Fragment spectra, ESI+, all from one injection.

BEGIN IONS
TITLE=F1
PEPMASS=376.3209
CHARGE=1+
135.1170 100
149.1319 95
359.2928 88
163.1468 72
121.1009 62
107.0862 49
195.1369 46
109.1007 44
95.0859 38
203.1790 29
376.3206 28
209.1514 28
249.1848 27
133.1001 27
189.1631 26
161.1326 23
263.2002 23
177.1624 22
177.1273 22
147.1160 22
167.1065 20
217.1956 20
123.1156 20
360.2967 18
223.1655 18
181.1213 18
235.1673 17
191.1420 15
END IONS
Composition C24H42NO2+; not identified further. Likely class: Steroids and steroid derivatives. RT 430 s.
Peaks: m/z 95.0859 C7H11+; m/z 107.0862 C8H11+; m/z 109.1007 C8H13+; m/z 121.1009 C9H13+; m/z 123.1156 C9H15+; m/z 133.1001 C10H13+; m/z 135.1170 C10H15+; m/z 147.1160 C11H15+; m/z 149.1319 C11H17+; m/z 161.1326 C12H17+; m/z 167.1065 C10H15O2+; m/z 177.1273 C12H17O+ loss of C12H25NO; m/z 177.1624 C13H21+ loss of C11H21NO2; m/z 181.1213 C11H17O2+ loss of C13H25N; m/z 189.1631 C14H21+ loss of C10H21NO2; m/z 191.1420 C13H19O+ loss of C11H23NO; m/z 195.1369 C12H19O2+ loss of C12H23N; m/z 203.1790 C15H23+ loss of C9H19NO2; m/z 217.1956 C16H25+ loss of C8H17NO2; m/z 249.1848 C16H25O2+ loss of C8H17N; m/z 263.2002 C17H27O2+ loss of C7H15N; m/z 359.2928 C24H39O2+ loss of NH3; m/z 376.3206 C24H42NO2+ (precursor)

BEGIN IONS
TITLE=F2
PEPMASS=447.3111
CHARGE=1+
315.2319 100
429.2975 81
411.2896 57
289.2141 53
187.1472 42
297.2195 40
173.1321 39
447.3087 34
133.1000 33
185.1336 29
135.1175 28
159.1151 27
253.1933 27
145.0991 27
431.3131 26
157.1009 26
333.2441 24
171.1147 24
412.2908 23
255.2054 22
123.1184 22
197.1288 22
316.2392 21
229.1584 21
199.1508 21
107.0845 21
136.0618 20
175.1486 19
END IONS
Composition C27H43O5+; not identified further. Likely class: Prenol lipids. RT 498 s.
Peaks: m/z 107.0845 C8H11+; m/z 133.1000 C10H13+; m/z 135.1175 C10H15+; m/z 157.1009 C12H13+; m/z 173.1321 C13H17+; m/z 175.1486 C13H19+; m/z 185.1336 C14H17+; m/z 187.1472 C14H19+; m/z 229.1584 C16H21O+; m/z 253.1933 C19H25+ loss of C8H18O5; m/z 289.2141 C19H29O2+ loss of C8H14O3; m/z 297.2195 C21H29O+ loss of C6H14O4; m/z 315.2319 C21H31O2+ loss of C6H12O3; m/z 316.2392 C21H32O2+•; m/z 333.2441 C21H33O3+ loss of C6H10O2; m/z 411.2896 C27H39O3+ loss of 2 H2O; m/z 429.2975 C27H41O4+ loss of H2O; m/z 447.3087 C27H43O5+ (precursor)

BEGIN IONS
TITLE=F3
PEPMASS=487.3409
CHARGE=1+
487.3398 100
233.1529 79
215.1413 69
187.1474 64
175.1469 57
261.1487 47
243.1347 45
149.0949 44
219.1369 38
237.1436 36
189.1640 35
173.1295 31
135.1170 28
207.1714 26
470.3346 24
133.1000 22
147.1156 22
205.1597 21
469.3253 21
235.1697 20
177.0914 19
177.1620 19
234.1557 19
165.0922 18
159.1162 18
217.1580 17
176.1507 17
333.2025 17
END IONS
Ion C30H47O5+, likely [M+H]+ of C30H46O5; structure open. Likely class: Prenol lipids. RT 500 s.
Peaks: m/z 133.1000 C10H13+; m/z 135.1170 C10H15+; m/z 147.1156 C11H15+; m/z 149.0949 C10H13O+; m/z 159.1162 C12H15+; m/z 175.1469 C13H19+; m/z 177.0914 C11H13O2+; m/z 187.1474 C14H19+; m/z 189.1640 C14H21+; m/z 205.1597 C14H21O+; m/z 217.1580 C15H21O+; m/z 219.1369 C14H19O2+; m/z 233.1529 C15H21O2+; m/z 235.1697 C15H23O2+; m/z 261.1487 C16H21O3+; m/z 487.3398 C30H47O5+ (precursor)

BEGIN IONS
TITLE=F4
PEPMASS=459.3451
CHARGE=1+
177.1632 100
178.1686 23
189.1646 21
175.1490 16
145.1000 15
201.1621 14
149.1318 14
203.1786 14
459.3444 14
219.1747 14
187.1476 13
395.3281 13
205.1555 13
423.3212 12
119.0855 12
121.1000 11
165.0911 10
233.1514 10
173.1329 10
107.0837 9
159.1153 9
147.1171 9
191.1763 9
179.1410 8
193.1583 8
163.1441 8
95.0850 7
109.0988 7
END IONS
Ion C29H47O4+, likely [M+H]+ of C29H46O4; structure open. Likely class: Prenol lipids. RT 516 s.
Peaks: m/z 95.0850 C7H11+; m/z 119.0855 C9H11+; m/z 121.1000 C9H13+; m/z 145.1000 C11H13+; m/z 147.1171 C11H15+; m/z 149.1318 C11H17+; m/z 165.0911 C10H13O2+; m/z 173.1329 C13H17+; m/z 175.1490 C13H19+; m/z 177.1632 C13H21+; m/z 187.1476 C14H19+; m/z 189.1646 C14H21+; m/z 193.1583 C13H21O+; m/z 203.1786 C15H23+; m/z 219.1747 C15H23O+; m/z 395.3281 C28H43O+ loss of CH2O2 + H2O; m/z 459.3444 C29H47O4+ (precursor)

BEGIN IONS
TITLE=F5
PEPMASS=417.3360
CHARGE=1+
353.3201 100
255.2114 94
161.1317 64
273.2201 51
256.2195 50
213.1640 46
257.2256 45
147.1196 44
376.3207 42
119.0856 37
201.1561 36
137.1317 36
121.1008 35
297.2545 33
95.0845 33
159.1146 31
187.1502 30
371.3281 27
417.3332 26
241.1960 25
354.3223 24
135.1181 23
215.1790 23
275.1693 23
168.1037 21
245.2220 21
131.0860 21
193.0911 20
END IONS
Composition C27H45O3+; not identified further. RT 523 s.
Peaks: m/z 95.0845 C7H11+; m/z 119.0856 C9H11+; m/z 121.1008 C9H13+; m/z 131.0860 C10H11+; m/z 137.1317 C10H17+; m/z 161.1317 C12H17+; m/z 213.1640 C16H21+; m/z 215.1790 C16H23+; m/z 241.1960 C18H25+ loss of C9H20O3; m/z 255.2114 C19H27+ loss of C8H18O3; m/z 256.2195 C19H28+•; m/z 257.2256 C19H29+ loss of C8H16O3; m/z 273.2201 C19H29O+ loss of C8H16O2; m/z 353.3201 C26H41+ loss of CH2O2 + H2O; m/z 371.3281 C26H43O+ loss of CH2O2; m/z 417.3332 C27H45O3+ (precursor)

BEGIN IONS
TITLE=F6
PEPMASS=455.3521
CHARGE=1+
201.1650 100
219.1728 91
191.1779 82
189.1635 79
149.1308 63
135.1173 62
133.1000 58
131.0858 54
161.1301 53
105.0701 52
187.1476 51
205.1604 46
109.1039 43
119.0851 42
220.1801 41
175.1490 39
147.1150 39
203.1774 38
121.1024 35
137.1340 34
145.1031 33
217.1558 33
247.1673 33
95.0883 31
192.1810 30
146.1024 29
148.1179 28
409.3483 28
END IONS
Composition C30H47O3+; not identified further. Likely class: Prenol lipids. RT 533 s.
Peaks: m/z 105.0701 C8H9+; m/z 119.0851 C9H11+; m/z 131.0858 C10H11+; m/z 133.1000 C10H13+; m/z 135.1173 C10H15+; m/z 175.1490 C13H19+; m/z 187.1476 C14H19+; m/z 189.1635 C14H21+; m/z 201.1650 C15H21+; m/z 219.1728 C15H23O+; m/z 247.1673 C16H23O2+; m/z 409.3483 C29H45O+ loss of CH2O2
Possible structures (probability): Sanguisorbigenin, CC1=C(C)C2C3=CCC4C5(C)CCC(O)C(C)(C)C5CCC4(C)C3(C)CCC2(C(=O)O)CC1 as [M+H]+ (0.18); Maslinic acid, CC1(C)CCC2(C(=O)O)CCC3(C)C(=CCC4C5(C)CC(O)C(O)C(C)(C)C5CCC43C)C2C1 as [M+H-H2O]+ (0.06); oleanonic acid, CC1(C)CCC2(C(=O)O)CCC3(C)C(=CCC4C5(C)CCC(=O)C(C)(C)C5CCC43C)C2C1 as [M+H]+ (0.04); other (0.72)

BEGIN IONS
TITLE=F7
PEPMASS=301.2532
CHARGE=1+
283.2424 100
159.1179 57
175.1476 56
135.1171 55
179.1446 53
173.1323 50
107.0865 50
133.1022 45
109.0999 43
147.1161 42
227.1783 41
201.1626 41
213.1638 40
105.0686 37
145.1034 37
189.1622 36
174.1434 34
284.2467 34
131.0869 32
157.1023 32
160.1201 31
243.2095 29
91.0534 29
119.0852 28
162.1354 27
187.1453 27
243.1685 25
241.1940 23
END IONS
Composition C21H33O+; not identified further. RT 572 s.
Peaks: m/z 91.0534 C7H7+; m/z 107.0865 C8H11+ loss of C13H22O; m/z 119.0852 C9H11+ loss of C12H22O; m/z 133.1022 C10H13+ loss of C11H20O; m/z 135.1171 C10H15+ loss of C11H18O; m/z 147.1161 C11H15+ loss of C10H18O; m/z 157.1023 C12H13+ loss of C9H20O; m/z 159.1179 C12H15+ loss of C9H18O; m/z 173.1323 C13H17+ loss of C8H16O; m/z 175.1476 C13H19+ loss of C8H14O; m/z 201.1626 C15H21+ loss of C6H12O; m/z 213.1638 C16H21+ loss of C5H12O; m/z 227.1783 C17H23+ loss of C4H10O; m/z 241.1940 C18H25+ loss of C3H8O; m/z 243.2095 C18H27+ loss of C3H6O; m/z 283.2424 C21H31+ loss of H2O
Possible structures for C21H32O [M+H]+ (probability): C=CC1CCC2C3CCC4CC(=O)CCC4(C)C3CCC12C (0.07); 5alpha-Pregn-2-en-20-one, CC(=O)C1CCC2C3CCC4CC=CCC4(C)C3CCC12C (0.04); other (0.89)

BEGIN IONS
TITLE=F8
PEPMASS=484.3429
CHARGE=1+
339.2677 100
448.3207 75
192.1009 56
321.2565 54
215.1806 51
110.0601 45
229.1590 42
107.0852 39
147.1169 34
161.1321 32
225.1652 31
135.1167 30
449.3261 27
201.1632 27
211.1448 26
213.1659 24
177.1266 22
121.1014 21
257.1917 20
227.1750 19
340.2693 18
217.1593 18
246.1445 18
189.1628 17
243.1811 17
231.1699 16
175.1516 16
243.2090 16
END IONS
Ion C30H46NO4+, likely [M+H]+ of C30H45NO4; structure open. Likely class: Steroids and steroid derivatives. RT 575 s.
Peaks: m/z 107.0852 C8H11+; m/z 110.0601 C6H8NO+; m/z 121.1014 C9H13+; m/z 135.1167 C10H15+; m/z 147.1169 C11H15+; m/z 161.1321 C12H17+; m/z 177.1266 C12H17O+; m/z 189.1628 C14H21+; m/z 192.1009 C11H14NO2+; m/z 201.1632 C15H21+; m/z 215.1806 C16H23+; m/z 217.1593 C15H21O+; m/z 225.1652 C17H21+; m/z 229.1590 C16H21O+; m/z 243.2090 C18H27+; m/z 257.1917 C18H25O+; m/z 321.2565 C24H33+ loss of C6H13NO4; m/z 339.2677 C24H35O+ loss of C6H11NO3; m/z 448.3207 C30H42NO2+ loss of 2 H2O
Possible structures for C30H45NO4 [M+H]+ (probability): CC(CCC(=O)Nc1ccccc1O)C1CCC2C3CCC4CC(O)CCC4(C)C3CC(O)C12C (in silico) (0.13); other (0.87)

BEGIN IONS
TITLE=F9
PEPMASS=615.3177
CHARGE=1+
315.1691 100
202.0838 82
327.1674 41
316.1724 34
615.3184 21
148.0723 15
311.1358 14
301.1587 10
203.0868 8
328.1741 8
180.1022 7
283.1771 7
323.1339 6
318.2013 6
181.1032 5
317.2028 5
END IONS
Ion C33H44N4NaO6+, likely [M+Na]+ of C33H44N4O6; structure open. Likely class: Tetrapyrroles and derivatives. RT 579 s.
Peaks: m/z 180.1022 C10H14NO2+; m/z 202.0838 C10H13NNaO2+; m/z 301.1587 C22H21O+; m/z 615.3184 C33H44N4NaO6+ (precursor)
Possible structures for C33H44N4O6 [M+Na]+ (probability): C=CC1=C(C)C(Cc2[nH]c(CC3=C(CCC(=O)O)C(C)C(=CC4NC(=O)C(C)C4CC)N3)c(CCC(=O)O)c2C)NC1=O (0.14); other (0.86)

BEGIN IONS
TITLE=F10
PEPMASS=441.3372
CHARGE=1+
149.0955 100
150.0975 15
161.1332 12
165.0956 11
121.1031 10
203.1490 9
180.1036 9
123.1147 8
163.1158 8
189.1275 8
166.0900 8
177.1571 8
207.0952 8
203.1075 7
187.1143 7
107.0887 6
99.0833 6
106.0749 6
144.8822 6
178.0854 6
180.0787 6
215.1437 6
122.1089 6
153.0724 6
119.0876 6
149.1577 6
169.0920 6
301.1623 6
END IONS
Composition C29H45O3+; not identified further. Likely class: Prenol lipids. RT 582 s.
Peaks: m/z 149.0955 C10H13O+; m/z 161.1332 C12H17+; m/z 189.1275 C13H17O+; m/z 203.1075 C13H15O2+; m/z 215.1437 C15H19O+
Possible structures for C29H44O3 [M+H]+ (probability): Vatiquinone, CC(C)=CCCC(C)=CCCC(C)=CCCC(C)(O)CCC1=C(C)C(=O)C(C)=C(C)C1=O (0.46); other (0.54)

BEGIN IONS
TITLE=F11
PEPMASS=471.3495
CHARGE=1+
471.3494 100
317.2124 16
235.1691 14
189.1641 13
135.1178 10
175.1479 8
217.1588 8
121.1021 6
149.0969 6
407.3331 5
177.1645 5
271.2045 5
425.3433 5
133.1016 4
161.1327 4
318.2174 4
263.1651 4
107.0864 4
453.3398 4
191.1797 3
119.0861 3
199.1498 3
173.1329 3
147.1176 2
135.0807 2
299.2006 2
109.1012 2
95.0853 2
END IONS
Neutral formula C30H46O4 ([M+H]+); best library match enoxolone, SMILES OC1CCC2(C)C(CCC3(C)C2C(=O)C=C2C4CC(C)(C(=O)O)CCC4(C)CCC23C)C1(C)C. The spectrum does not separate it from CC1(C(=O)O)CCC2(C)CCC3(C)C(=C2C1)CC(=O)C1C2(C)CCC(O)C(C)(C)C2CCC13C. Compound class: Prenol lipids. RT 592 s.
Peaks: m/z 95.0853 C7H11+; m/z 107.0864 C8H11+; m/z 109.1012 C8H13+; m/z 119.0861 C9H11+; m/z 121.1021 C9H13+; m/z 133.1016 C10H13+; m/z 135.0807 C9H11O+; m/z 135.1178 C10H15+; m/z 147.1176 C11H15+; m/z 149.0969 C10H13O+; m/z 161.1327 C12H17+; m/z 173.1329 C13H17+; m/z 175.1479 C13H19+; m/z 177.1645 C13H21+; m/z 189.1641 C14H21+; m/z 191.1797 C14H23+; m/z 217.1588 C15H21O+; m/z 235.1691 C15H23O2+; m/z 263.1651 C16H23O3+; m/z 271.2045 C19H27O+; m/z 299.2006 C20H27O2+ loss of C10H20O2; m/z 317.2124 C20H29O3+ loss of C10H18O; m/z 407.3331 C29H43O+ loss of CH2O2 + H2O; m/z 425.3433 C29H45O2+ loss of CH2O2; m/z 471.3494 C30H47O4+ (precursor)

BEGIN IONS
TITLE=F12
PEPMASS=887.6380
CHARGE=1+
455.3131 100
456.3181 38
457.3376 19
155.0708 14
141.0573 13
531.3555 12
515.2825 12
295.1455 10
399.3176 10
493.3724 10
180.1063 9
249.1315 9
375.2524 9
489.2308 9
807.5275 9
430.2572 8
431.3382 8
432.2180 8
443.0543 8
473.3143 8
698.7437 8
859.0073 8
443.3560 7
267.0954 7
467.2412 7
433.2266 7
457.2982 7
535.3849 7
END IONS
Ion C54H88NaO8+, likely [2M+Na]+ of C27H44O4; structure open. This ion alone may not settle the call. RT 606 s.
Peaks: m/z 155.0708 C8H11O3+; m/z 249.1315 C11H21O6+; m/z 431.3382 C24H47O6+; m/z 457.2982 C28H41O5+; m/z 493.3724 C26H53O8+

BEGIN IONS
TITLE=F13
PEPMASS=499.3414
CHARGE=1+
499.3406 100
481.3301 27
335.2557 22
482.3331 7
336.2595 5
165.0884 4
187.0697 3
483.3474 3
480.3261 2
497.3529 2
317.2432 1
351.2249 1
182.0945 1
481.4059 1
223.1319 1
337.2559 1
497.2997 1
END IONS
Ion C29H48NaO5+, likely [M+Na]+ of C29H48O5; structure open. Likely class: Prenol lipids. RT 622 s.
Peaks: m/z 165.0884 C8H14NaO2+; m/z 317.2432 C19H34NaO2+ loss of C10H14O3; m/z 481.3301 C29H46NaO4+ loss of H2O; m/z 499.3406 C29H48NaO5+ (precursor)
Possible structures for C29H48O5 [M+Na]+ (probability): CC1=C(C)C(=O)C(CCC(C)(O)CCCC(C)CCCC(C)CCCC(C)C(=O)O)=C(C)C1=O (0.20); Cc1c(C)c2c(c(C)c1O)CCC(C)(CCCC(C)CCCC(C)(O)CCCC(C)C(=O)O)O2 (in silico) (0.14); other (0.66)

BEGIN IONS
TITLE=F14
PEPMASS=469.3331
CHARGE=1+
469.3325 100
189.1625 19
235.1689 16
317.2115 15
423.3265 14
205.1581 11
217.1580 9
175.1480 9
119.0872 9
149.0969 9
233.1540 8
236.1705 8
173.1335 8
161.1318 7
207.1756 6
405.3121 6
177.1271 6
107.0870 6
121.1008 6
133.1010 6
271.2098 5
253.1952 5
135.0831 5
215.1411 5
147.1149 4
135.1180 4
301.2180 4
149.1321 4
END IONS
Composition C30H45O4+; not identified further. RT 627 s.
Peaks: m/z 121.1008 C9H13+; m/z 133.1010 C10H13+; m/z 149.0969 C10H13O+; m/z 149.1321 C11H17+; m/z 161.1318 C12H17+; m/z 173.1335 C13H17+; m/z 175.1480 C13H19+; m/z 177.1271 C12H17O+; m/z 189.1625 C14H21+; m/z 205.1581 C14H21O+; m/z 207.1756 C14H23O+; m/z 217.1580 C15H21O+; m/z 233.1540 C15H21O2+; m/z 235.1689 C15H23O2+; m/z 253.1952 C19H25+; m/z 301.2180 C20H29O2+ loss of C10H16O2; m/z 317.2115 C20H29O3+ loss of C10H16O; m/z 405.3121 C29H41O+ loss of CH2O2 + H2O; m/z 423.3265 C29H43O2+ loss of CH2O2; m/z 469.3325 C30H45O4+ (precursor)

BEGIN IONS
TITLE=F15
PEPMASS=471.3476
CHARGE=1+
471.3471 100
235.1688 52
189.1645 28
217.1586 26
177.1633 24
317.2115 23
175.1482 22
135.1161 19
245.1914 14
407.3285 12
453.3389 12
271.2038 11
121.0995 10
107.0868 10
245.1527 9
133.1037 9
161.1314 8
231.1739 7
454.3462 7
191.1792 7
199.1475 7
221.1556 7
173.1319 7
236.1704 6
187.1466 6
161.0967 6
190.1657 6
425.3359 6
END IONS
Level 3: C30H46O4 | [M+H]+ | enoxolone or isomer | CC1(C(=O)O)CCC2(C)CCC3(C)C(=CC(=O)C4C5(C)CCC(O)C(C)(C)C5CCC43C)C2C1 The spectrum does not separate it from CC1(C(=O)O)CCC2(C)CCC3(C)C(=C2C1)CC(=O)C1C2(C)CCC(O)C(C)(C)C2CCC13C. Class: Prenol lipids. RT 637 s.
Peaks: m/z 135.1161 C10H15+; m/z 161.1314 C12H17+; m/z 173.1319 C13H17+; m/z 175.1482 C13H19+; m/z 177.1633 C13H21+; m/z 189.1645 C14H21+; m/z 191.1792 C14H23+; m/z 199.1475 C15H19+; m/z 217.1586 C15H21O+; m/z 235.1688 C15H23O2+; m/z 245.1914 C17H25O+; m/z 271.2038 C19H27O+; m/z 317.2115 C20H29O3+ loss of C10H18O; m/z 471.3471 C30H47O4+ (precursor)

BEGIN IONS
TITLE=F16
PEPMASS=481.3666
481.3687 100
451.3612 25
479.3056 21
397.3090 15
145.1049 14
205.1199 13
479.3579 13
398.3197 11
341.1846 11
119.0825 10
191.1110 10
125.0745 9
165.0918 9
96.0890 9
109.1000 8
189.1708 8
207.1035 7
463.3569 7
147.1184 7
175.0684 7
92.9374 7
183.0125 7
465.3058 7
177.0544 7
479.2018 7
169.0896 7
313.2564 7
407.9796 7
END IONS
No confident match or formula. RT 672 s.

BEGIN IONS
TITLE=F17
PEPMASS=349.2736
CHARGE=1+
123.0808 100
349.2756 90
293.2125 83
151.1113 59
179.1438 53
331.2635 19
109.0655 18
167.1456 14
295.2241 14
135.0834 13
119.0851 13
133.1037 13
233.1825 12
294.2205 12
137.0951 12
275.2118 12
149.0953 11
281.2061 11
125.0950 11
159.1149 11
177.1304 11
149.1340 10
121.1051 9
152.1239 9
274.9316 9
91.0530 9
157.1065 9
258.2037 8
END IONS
Composition C22H37O3+; not identified further. RT 724 s.
Peaks: m/z 109.0655 C7H9O+; m/z 119.0851 C9H11+; m/z 123.0808 C8H11O+; m/z 125.0950 C8H13O+; m/z 137.0951 C9H13O+; m/z 149.0953 C10H13O+; m/z 151.1113 C10H15O+ loss of C12H22O2; m/z 179.1438 C12H19O+ loss of C10H18O2; m/z 293.2125 C18H29O3+ loss of C4H8; m/z 294.2205 C18H30O3+•; m/z 331.2635 C22H35O2+ loss of H2O; m/z 349.2756 C22H37O3+ (precursor)

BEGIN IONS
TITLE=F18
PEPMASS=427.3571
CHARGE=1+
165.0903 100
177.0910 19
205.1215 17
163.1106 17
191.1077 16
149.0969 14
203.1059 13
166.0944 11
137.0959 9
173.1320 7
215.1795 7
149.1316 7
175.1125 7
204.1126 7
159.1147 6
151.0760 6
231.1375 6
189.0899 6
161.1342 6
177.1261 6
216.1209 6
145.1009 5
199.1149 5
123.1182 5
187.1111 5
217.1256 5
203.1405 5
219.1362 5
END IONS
Composition C29H47O2+; not identified further. Likely class: Prenol lipids. RT 732 s.
Peaks: m/z 137.0959 C9H13O+; m/z 145.1009 C11H13+; m/z 149.0969 C10H13O+; m/z 149.1316 C11H17+; m/z 151.0760 C9H11O2+; m/z 163.1106 C11H15O+; m/z 165.0903 C10H13O2+; m/z 173.1320 C13H17+; m/z 175.1125 C12H15O+; m/z 177.0910 C11H13O2+; m/z 177.1261 C12H17O+; m/z 187.1111 C13H15O+; m/z 189.0899 C12H13O2+; m/z 191.1077 C12H15O2+; m/z 203.1059 C13H15O2+; m/z 205.1215 C13H17O2+; m/z 215.1795 C16H23+; m/z 231.1375 C15H19O2+ loss of C14H28
Possible structures for C29H46O2 [M+H]+ (probability): CC(C)=CCCC(C)=CCCC(C)CCCC1(C)CCc2c(C)c(O)c(C)c(C)c2O1 (0.41); other (0.59)

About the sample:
Species: Homo sapiens
Mass spectrometer: maXis
Study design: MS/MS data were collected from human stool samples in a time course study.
Material: stool
Method: maXis instrument, MS/MS
Project: Human Stool Study from Human Stool
